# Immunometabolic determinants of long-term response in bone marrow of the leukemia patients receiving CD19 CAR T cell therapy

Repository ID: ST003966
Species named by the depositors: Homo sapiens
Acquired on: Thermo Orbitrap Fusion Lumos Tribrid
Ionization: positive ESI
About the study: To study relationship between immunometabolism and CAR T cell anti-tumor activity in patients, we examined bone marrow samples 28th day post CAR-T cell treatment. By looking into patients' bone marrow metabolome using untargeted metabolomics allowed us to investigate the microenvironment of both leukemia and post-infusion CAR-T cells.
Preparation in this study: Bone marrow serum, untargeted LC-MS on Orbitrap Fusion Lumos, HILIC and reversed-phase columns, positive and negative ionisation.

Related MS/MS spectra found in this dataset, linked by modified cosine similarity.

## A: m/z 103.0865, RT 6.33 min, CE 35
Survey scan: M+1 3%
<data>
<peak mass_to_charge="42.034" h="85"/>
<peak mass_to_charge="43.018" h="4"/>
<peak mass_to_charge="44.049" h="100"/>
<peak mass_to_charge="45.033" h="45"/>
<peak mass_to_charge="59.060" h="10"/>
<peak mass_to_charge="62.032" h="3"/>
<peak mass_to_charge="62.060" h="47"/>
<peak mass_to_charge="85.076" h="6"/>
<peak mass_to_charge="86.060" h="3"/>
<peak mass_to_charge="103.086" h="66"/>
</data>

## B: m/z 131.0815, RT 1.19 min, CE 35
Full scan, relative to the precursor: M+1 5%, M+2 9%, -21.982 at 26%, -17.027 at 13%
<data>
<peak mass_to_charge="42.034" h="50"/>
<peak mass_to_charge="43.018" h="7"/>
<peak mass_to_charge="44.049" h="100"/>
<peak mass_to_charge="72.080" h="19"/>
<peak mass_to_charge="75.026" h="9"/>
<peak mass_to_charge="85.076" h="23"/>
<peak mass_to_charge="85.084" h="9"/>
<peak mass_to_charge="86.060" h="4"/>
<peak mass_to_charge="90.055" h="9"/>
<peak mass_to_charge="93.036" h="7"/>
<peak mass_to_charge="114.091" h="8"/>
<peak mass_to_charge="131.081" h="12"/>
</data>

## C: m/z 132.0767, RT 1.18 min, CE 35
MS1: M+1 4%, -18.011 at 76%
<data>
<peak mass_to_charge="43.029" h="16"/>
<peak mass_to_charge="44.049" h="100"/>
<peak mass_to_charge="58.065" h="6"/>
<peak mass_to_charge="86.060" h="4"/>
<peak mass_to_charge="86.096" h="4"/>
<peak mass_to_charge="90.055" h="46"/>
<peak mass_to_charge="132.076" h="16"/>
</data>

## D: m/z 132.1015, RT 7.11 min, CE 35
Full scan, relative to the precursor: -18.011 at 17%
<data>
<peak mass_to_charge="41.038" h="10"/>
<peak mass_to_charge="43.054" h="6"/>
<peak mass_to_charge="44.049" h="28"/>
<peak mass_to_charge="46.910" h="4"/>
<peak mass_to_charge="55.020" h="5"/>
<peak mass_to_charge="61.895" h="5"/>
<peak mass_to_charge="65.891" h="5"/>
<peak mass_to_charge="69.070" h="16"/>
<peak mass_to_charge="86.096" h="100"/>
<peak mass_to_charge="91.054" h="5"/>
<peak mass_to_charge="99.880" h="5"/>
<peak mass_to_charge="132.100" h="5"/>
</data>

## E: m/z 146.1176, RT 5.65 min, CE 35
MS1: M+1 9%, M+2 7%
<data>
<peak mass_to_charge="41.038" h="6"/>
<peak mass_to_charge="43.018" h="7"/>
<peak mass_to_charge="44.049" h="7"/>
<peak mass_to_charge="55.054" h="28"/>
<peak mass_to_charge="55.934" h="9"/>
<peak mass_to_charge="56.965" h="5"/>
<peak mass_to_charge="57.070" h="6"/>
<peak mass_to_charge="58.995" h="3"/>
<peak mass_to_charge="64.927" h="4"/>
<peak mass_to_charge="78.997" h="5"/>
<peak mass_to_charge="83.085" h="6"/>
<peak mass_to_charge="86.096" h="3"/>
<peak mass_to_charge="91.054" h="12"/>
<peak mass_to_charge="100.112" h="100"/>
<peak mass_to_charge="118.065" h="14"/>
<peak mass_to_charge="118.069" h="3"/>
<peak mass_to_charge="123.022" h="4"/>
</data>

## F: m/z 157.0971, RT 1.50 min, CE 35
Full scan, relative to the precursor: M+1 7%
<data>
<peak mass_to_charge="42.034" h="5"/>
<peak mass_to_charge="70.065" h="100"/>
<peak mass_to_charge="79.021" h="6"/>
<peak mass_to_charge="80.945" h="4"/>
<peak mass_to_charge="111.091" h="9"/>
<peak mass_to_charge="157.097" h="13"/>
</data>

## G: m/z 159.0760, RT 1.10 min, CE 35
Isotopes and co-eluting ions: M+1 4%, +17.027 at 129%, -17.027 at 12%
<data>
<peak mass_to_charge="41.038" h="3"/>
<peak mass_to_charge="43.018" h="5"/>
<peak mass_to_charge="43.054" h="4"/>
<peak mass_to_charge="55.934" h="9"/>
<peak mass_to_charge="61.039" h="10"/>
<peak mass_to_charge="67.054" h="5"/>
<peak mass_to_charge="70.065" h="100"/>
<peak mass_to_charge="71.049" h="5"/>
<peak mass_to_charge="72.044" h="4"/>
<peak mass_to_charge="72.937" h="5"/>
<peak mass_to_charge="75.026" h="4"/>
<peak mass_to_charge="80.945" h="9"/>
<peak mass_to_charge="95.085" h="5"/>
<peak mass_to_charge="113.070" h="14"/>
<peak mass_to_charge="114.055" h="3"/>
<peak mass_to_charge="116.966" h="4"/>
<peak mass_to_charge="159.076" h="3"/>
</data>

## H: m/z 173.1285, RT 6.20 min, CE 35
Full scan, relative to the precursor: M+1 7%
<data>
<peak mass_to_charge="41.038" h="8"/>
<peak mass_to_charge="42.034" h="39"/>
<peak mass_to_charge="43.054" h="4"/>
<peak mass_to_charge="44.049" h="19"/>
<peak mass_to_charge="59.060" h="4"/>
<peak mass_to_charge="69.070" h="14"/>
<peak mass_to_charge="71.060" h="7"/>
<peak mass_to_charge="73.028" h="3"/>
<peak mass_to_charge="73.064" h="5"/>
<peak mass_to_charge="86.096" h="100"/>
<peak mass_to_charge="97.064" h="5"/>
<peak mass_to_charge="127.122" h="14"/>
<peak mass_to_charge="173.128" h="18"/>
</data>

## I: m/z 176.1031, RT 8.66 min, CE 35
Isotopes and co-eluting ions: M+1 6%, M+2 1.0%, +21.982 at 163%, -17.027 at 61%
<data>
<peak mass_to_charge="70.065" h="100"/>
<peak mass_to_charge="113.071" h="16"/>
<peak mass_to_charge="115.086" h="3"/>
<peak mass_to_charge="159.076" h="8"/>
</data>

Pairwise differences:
G to I: +17.027, +H3N
F to G: +1.979, +O -CH2
F to H: +16.031, +CH4
B to F: +26.016, +C2H2
D to H: +41.027, +C2H3N
A to B: +27.995, +CO
B to C: +0.995, +N -CH
D to E: +14.016, +CH2

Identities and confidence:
I: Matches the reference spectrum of Citrulline. Formula C6H13N3O3, ion [M+H]+, structure NC(=O)NCCCC(N)C(=O)O.
G: The ion is C6H11N2O3+.
F: C7H13N2O2+; most likely C7H12N2O2 as [M+H]+. No structure assigned.
H: C8H17N2O2+; most likely C8H16N2O2 as [M+H]+. No structure assigned. (p = 0.98)
B: C5H11N2O2+; most likely C5H10N2O2 as [M+H]+. No structure assigned.
D: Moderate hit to Leucine, CC(C)CC(N)C(=O)O; C6H13NO2 as [M+H]+. The formula is firmer than the structure. The spectrum does not separate it from Norleucine (CCCCC(N)C(=O)O).
A: The ion is C4H11N2O+. (p = 1.00)
C: Creatine, C4H9N3O2, [M+H]+, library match (level 2). SMILES CN(CC(=O)O)C(=N)N
E: The ion is C7H16NO2+. Likely class: Carboxylic acids and derivatives.
